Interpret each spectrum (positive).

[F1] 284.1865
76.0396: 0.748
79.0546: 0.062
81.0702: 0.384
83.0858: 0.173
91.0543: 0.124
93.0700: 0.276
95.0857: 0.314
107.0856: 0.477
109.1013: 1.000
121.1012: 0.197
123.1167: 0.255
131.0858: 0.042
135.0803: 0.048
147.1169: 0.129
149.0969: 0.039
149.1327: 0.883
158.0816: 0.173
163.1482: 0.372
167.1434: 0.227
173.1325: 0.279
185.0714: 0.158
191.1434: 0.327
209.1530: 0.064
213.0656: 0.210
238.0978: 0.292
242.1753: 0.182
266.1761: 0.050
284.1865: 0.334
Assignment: Ion formula C15H26NO4+; adduct and structure open. Likely class: Carboxylic acids and derivatives. tR 240 s.
Annotated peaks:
284.1865 = precursor
266.1761 = C15H24NO3+ (H2O lost)
242.1753 = C13H24NO3+ (C2H2O lost)
209.1530 = C13H21O2+ (C2H5NO2 lost)
191.1434 = C13H19O+ (C2H7NO3 lost)
173.1325 = C13H17+ (C2H9NO4 lost)
167.1434 = C11H19O+ (C4H7NO3 lost)
163.1482 = C12H19+ (C3H7NO4 lost)
158.0816 = C7H12NO3+ (C8H14O lost)
149.1327 = C11H17+ (C4H9NO4 lost)
147.1169 = C11H15+ (C4H11NO4 lost)
135.0803 = C9H11O+ (C6H15NO3 lost)
131.0858 = C10H11+ (C5H15NO4 lost)
123.1167 = C9H15+ (C6H11NO4 lost)
121.1012 = C9H13+ (C6H13NO4 lost)
109.1013 = C8H13+ (C7H13NO4 lost)
107.0856 = C8H11+ (C7H15NO4 lost)
95.0857 = C7H11+ (C8H15NO4 lost)
93.0700 = C7H9+ (C8H17NO4 lost)
91.0543 = C7H7+ (C8H19NO4 lost)
83.0858 = C6H11+
81.0702 = C6H9+
79.0546 = C6H7+
76.0396 = C2H6NO2+

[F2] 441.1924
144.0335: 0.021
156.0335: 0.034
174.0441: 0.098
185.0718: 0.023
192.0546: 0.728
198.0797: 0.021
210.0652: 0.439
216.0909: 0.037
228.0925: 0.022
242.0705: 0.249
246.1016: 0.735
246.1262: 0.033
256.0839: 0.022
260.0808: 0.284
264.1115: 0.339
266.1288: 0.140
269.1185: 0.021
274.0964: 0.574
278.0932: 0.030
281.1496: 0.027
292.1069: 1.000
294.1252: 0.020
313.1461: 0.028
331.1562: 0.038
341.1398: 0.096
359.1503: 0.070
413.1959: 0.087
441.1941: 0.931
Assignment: Unknown. tR 243 s.

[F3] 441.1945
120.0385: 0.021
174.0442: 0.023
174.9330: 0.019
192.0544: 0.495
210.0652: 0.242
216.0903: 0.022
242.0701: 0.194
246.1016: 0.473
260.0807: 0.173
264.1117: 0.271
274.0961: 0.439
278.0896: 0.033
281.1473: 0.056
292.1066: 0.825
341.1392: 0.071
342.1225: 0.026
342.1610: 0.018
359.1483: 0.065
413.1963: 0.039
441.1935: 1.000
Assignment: No annotation. tR 246 s.

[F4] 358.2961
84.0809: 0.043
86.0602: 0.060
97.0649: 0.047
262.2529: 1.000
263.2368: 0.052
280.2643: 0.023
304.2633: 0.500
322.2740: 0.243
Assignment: Ion formula C20H40NO4+; adduct and structure open. tR 234 s.
Annotated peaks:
322.2740 = C20H36NO2+ (2 H2O lost)
304.2633 = C20H34NO+ (3 H2O lost)
263.2368 = C18H31O+ (C2H9NO3 lost)
262.2529 = C18H32N+ (C2H8O4 lost)
97.0649 = C6H9O+
86.0602 = C4H8NO+
84.0809 = C5H10N+

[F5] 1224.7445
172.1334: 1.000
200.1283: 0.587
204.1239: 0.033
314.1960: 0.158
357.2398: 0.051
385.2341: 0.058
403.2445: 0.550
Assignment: No confident match or formula. tR 245 s.

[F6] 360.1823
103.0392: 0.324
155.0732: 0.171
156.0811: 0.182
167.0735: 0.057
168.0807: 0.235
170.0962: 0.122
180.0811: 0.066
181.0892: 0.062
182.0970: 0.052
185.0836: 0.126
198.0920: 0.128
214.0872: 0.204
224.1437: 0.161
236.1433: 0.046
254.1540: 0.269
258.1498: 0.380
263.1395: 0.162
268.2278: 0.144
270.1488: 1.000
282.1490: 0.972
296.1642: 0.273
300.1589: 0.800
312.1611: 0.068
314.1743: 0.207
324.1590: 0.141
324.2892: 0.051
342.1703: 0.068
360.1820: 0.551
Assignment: Likely formula C20H25NO5 ([M+H]+, ion C20H26NO5+). tR 230 s.
Annotated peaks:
360.1820 = precursor
342.1703 = C20H24NO4+ (H2O lost)
324.1590 = C20H22NO3+ (2 H2O lost)
314.1743 = C19H24NO3+ (CH2O2 lost)
300.1589 = C18H22NO3+ (C2H4O2 lost)
296.1642 = C19H22NO2+ (CH2O2 + H2O lost)
282.1490 = C18H20NO2+ (C2H6O3 lost)
270.1488 = C17H20NO2+ (C3H6O3 lost)
258.1498 = C16H20NO2+ (C4H6O3 lost)
254.1540 = C17H20NO+ (C3H6O4 lost)
236.1433 = C17H18N+ (C3H8O5 lost)
224.1437 = C16H18N+ (C4H8O5 lost)
214.0872 = C13H12NO2+ (C7H14O3 lost)
198.0920 = C13H12NO+ (C7H14O4 lost)
185.0836 = C12H11NO+•
182.0970 = C13H12N+ (C7H14O5 lost)
180.0811 = C13H10N+ (C7H16O5 lost)
170.0962 = C12H12N+ (C8H14O5 lost)
168.0807 = C12H10N+ (C8H16O5 lost)
156.0811 = C11H10N+
155.0732 = C11H9N+•
103.0392 = C4H7O3+

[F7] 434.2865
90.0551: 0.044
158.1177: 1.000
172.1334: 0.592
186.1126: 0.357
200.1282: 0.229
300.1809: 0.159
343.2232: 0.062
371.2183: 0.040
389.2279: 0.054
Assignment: Likely formula C20H36N2O7 ([M+NH4]+, ion C20H40N3O7+). tR 223 s.
Ranked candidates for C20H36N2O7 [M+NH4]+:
CC(C)C(O)C(=O)NC(C(=O)OC(C(=O)NC(C(=O)O)C(C)C)C(C)C)C(C)C (in silico) (10%)
other (90%)
Annotated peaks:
389.2279 = C18H33N2O7+ (C2H7N lost)
343.2232 = C17H31N2O5+ (C3H9NO2 lost)
300.1809 = C15H26NO5+ (C5H14N2O2 lost)
200.1282 = C10H18NO3+
186.1126 = C9H16NO3+
172.1334 = C9H18NO2+
158.1177 = C8H16NO2+
90.0551 = C3H8NO2+

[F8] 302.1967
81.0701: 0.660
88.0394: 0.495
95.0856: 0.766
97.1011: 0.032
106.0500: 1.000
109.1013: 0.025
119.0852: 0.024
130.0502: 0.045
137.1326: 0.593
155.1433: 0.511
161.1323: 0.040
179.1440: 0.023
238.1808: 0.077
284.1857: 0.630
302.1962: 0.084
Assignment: Level 3: related to the [M+H]+ ion of Ser-C10:0, CCCCCCCCCC(=O)NC(CO)C(=O)O, with +C2H2O (+42.0106 Da). Likely C15H27NO5, observed as [M+H]+. The formula is firmer than the structure. tR 230 s.
Annotated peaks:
302.1962 = precursor
284.1857 = C15H26NO4+ (H2O lost)
238.1808 = C14H24NO2+ (CH2O2 + H2O lost)
179.1440 = C12H19O+ (C3H9NO4 lost)
155.1433 = C10H19O+ (C5H9NO4 lost)
137.1326 = C10H17+ (C5H11NO5 lost)
130.0502 = C5H8NO3+ (C10H20O2 lost)
106.0500 = C3H8NO3+ (C12H20O2 lost)
97.1011 = C7H13+
95.0856 = C7H11+
88.0394 = C3H6NO2+
81.0701 = C6H9+

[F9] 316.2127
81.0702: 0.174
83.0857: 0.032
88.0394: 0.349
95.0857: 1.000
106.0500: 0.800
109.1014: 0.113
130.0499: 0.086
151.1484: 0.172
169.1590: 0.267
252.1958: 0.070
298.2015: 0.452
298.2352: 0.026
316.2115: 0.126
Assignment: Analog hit: Ser-C11:0 | CCCCCCCCCCC(=O)NC(CO)C(=O)O | [M+H]+ | delta +42.0106 | +C2H2O. So [M+H]+ of C16H29NO5. The scaffold is a hypothesis. tR 249 s.
Annotated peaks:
316.2115 = precursor
298.2015 = C16H28NO4+ (H2O lost)
252.1958 = C15H26NO2+ (CH2O2 + H2O lost)
169.1590 = C11H21O+ (C5H9NO4 lost)
130.0499 = C5H8NO3+ (C11H22O2 lost)
109.1014 = C8H13+
106.0500 = C3H8NO3+
95.0857 = C7H11+
88.0394 = C3H6NO2+
81.0702 = C6H9+

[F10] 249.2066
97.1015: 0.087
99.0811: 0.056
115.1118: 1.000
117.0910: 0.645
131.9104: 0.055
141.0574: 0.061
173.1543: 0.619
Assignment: Likely formula C13H28O4 ([M+H]+, ion C13H29O4+). Likely class: Organooxygen compounds. tR 237 s.
Ranked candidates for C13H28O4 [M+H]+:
Tri(propylene glycol) butyl ether, CCCCOCC(C)OCC(C)OCC(C)O (30%)
2-[2-(2-butoxypropoxy)propoxy]propan-1-ol, CCCCOC(C)COC(C)COC(C)CO (8%)
1-[1-(2-butoxypropoxy)propan-2-yloxy]propan-2-ol, CCCCOC(C)COCC(C)OCC(C)O (4%)
other (58%)
Annotated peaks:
173.1543 = C10H21O2+ (C3H8O2 lost)
117.0910 = C6H13O2+ (C7H16O2 lost)
115.1118 = C7H15O+ (C6H14O3 lost)
99.0811 = C6H11O+ (C7H18O3 lost)
97.1015 = C7H13+ (C6H16O4 lost)

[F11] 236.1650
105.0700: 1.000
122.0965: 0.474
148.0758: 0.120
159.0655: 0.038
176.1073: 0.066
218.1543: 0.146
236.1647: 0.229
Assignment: Likely formula C14H21NO2 ([M+H]+, ion C14H22NO2+). tR 226 s.
Ranked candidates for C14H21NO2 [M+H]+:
CCCC(O)CC(=O)NCCc1ccccc1 (in silico) (14%)
CC(C)C(O)CC(=O)NCCc1ccccc1 (in silico) (4%)
CC(C)CC(O)C(=O)NCCc1ccccc1 (in silico) (3%)
other (79%)
Annotated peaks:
236.1647 = precursor
218.1543 = C14H20NO+ (H2O lost)
176.1073 = C11H14NO+ (C3H8O lost)
148.0758 = C9H10NO+ (C5H12O lost)
122.0965 = C8H12N+ (C6H10O2 lost)
105.0700 = C8H9+ (C6H13NO2 lost)

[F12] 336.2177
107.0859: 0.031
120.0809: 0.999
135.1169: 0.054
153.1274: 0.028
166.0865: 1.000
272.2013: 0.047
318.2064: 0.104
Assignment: Likely formula C19H29NO4 ([M+H]+, ion C19H30NO4+). Likely class: Carboxylic acids and derivatives. tR 228 s.
Ranked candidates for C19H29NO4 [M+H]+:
CC(O)CCCCCCCC(=O)NC(Cc1ccccc1)C(=O)O (in silico) (9%)
3-hydroxydecanoyl phenylalanine, CCCCCCCC(O)CC(=O)NC(Cc1ccccc1)C(=O)O (in silico) (4%)
other (87%)
Annotated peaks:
318.2064 = C19H28NO3+ (H2O lost)
272.2013 = C18H26NO+ (CH2O2 + H2O lost)
166.0865 = C9H12NO2+ (C10H18O2 lost)
135.1169 = C10H15+
120.0809 = C8H10N+

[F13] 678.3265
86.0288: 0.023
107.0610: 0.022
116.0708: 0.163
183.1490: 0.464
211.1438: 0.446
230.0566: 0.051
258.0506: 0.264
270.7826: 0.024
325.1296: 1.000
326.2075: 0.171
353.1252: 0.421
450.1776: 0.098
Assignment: Unknown. tR 237 s.

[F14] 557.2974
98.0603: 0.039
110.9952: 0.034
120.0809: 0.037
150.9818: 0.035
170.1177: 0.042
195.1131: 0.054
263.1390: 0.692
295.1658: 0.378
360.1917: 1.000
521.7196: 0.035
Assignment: Likely formula C29H40N4O7 ([M+H]+, ion C29H41N4O7+). tR 248 s.
Annotated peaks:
360.1917 = C19H26N3O4+ (C10H15NO3 lost)
295.1658 = C15H23N2O4+
263.1390 = C14H19N2O3+
195.1131 = C10H15N2O2+
170.1177 = C9H16NO2+

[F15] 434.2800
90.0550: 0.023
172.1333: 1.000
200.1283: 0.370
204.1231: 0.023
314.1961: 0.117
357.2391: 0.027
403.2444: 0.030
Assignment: No confident match or formula. tR 244 s.

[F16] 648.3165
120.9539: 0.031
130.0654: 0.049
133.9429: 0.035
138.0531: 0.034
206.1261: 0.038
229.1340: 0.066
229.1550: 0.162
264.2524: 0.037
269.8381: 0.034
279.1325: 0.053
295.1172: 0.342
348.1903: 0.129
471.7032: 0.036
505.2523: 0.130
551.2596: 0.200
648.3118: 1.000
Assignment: No confident match or formula. tR 224 s.

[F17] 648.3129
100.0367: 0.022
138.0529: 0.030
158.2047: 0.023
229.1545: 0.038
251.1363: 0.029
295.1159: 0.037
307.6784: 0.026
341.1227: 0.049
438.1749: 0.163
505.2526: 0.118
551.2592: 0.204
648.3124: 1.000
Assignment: Likely formula C31H43N7O7 ([M+Na]+, ion C31H43N7NaO7+). Likely class: Polypeptides. tR 237 s.
Annotated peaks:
648.3124 = precursor
551.2592 = C26H36N6NaO6+ (C5H7NO lost)
505.2526 = C25H34N6NaO4+ (C6H9NO3 lost)
341.1227 = C15H18N4NaO4+
251.1363 = C11H20N2NaO3+
229.1545 = C11H21N2O3+
100.0367 = C2H7NNaO2+

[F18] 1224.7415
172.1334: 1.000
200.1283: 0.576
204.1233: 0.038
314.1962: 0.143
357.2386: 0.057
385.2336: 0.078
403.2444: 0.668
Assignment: No annotation. tR 245 s.

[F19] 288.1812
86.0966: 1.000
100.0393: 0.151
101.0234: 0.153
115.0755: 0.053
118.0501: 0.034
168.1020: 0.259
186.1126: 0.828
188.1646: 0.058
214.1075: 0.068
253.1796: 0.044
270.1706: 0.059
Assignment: Likely formula C14H25NO5 ([M+H]+, ion C14H26NO5+). Likely class: Carboxylic acids and derivatives. tR 236 s.
Annotated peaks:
270.1706 = C14H24NO4+ (H2O lost)
214.1075 = C10H16NO4+ (C4H10O lost)
188.1646 = C10H22NO2+ (C4H4O3 lost)
186.1126 = C9H16NO3+ (C5H10O2 lost)
168.1020 = C9H14NO2+ (C5H12O3 lost)
115.0755 = C6H11O2+ (C8H15NO3 lost)
101.0234 = C4H5O3+ (C10H21NO2 lost)
100.0393 = C4H6NO2+ (C10H20O3 lost)
86.0966 = C5H12N+

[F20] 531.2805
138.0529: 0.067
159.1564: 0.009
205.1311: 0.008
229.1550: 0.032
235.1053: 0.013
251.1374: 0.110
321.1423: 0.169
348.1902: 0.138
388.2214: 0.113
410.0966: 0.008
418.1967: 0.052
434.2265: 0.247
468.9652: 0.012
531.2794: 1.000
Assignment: Likely formula C25H40N4O7 ([M+Na]+, ion C25H40N4NaO7+). tR 218 s.
Annotated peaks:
531.2794 = precursor
434.2265 = C20H33N3NaO6+ (C5H7NO lost)
388.2214 = C19H31N3NaO4+ (C6H9NO3 lost)
348.1902 = C16H27N3NaO4+ (C9H13NO3 lost)
321.1423 = C14H22N2NaO5+
251.1374 = C11H20N2NaO3+
235.1053 = C10H16N2NaO3+
229.1550 = C11H21N2O3+
138.0529 = C5H9NNaO2+

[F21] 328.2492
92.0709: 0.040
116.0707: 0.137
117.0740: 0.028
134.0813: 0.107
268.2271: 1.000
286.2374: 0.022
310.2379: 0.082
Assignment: Best ion formula, uncertain: C18H34NO4+. tR 219 s.
Annotated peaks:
310.2379 = C18H32NO3+ (H2O lost)
268.2271 = C16H30NO2+ (C2H4O2 lost)
134.0813 = C5H12NO3+ (C13H22O lost)
116.0707 = C5H10NO2+

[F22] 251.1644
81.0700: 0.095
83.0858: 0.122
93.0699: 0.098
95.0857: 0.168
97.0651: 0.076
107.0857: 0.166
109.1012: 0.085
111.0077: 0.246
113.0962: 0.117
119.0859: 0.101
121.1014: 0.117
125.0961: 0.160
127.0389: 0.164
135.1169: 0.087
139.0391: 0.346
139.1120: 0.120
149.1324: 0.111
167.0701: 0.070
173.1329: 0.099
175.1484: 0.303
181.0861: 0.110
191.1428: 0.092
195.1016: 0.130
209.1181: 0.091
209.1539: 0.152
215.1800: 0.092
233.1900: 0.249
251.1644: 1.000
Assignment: Ion formula C15H23O3+; adduct and structure open. tR 225 s.
Ranked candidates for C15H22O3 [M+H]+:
6-dec-9-enyl-4-hydroxypyran-2-one, C=CCCCCCCCCc1cc(O)cc(=O)o1 (19%)
other (81%)
Annotated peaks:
251.1644 = precursor
209.1539 = C13H21O2+ (C2H2O lost)
209.1181 = C12H17O3+ (C3H6 lost)
195.1016 = C11H15O3+ (C4H8 lost)
191.1428 = C13H19O+ (C2H4O2 lost)
181.0861 = C10H13O3+ (C5H10 lost)
175.1484 = C13H19+ (C2H4O3 lost)
173.1329 = C13H17+ (C2H6O3 lost)
167.0701 = C9H11O3+ (C6H12 lost)
149.1324 = C11H17+ (C4H6O3 lost)
139.1120 = C9H15O+ (C6H8O2 lost)
139.0391 = C7H7O3+ (C8H16 lost)
135.1169 = C10H15+ (C5H8O3 lost)
127.0389 = C6H7O3+ (C9H16 lost)
125.0961 = C8H13O+ (C7H10O2 lost)
121.1014 = C9H13+ (C6H10O3 lost)
119.0859 = C9H11+ (C6H12O3 lost)
113.0962 = C7H13O+ (C8H10O2 lost)
111.0077 = C5H3O3+ (C10H20 lost)
109.1012 = C8H13+ (C7H10O3 lost)
107.0857 = C8H11+ (C7H12O3 lost)
97.0651 = C6H9O+ (C9H14O2 lost)
95.0857 = C7H11+ (C8H12O3 lost)
93.0699 = C7H9+ (C8H14O3 lost)
83.0858 = C6H11+ (C9H12O3 lost)
81.0700 = C6H9+ (C9H14O3 lost)

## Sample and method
Source: Bacillus cereus
MS platform: Q Exactive
Preparation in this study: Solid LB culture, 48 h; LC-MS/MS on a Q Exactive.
Genotype: tasA mutant
Time: 48 h
Medium: LB agar
Strain: AH187
Project: Baccereus
MassIVE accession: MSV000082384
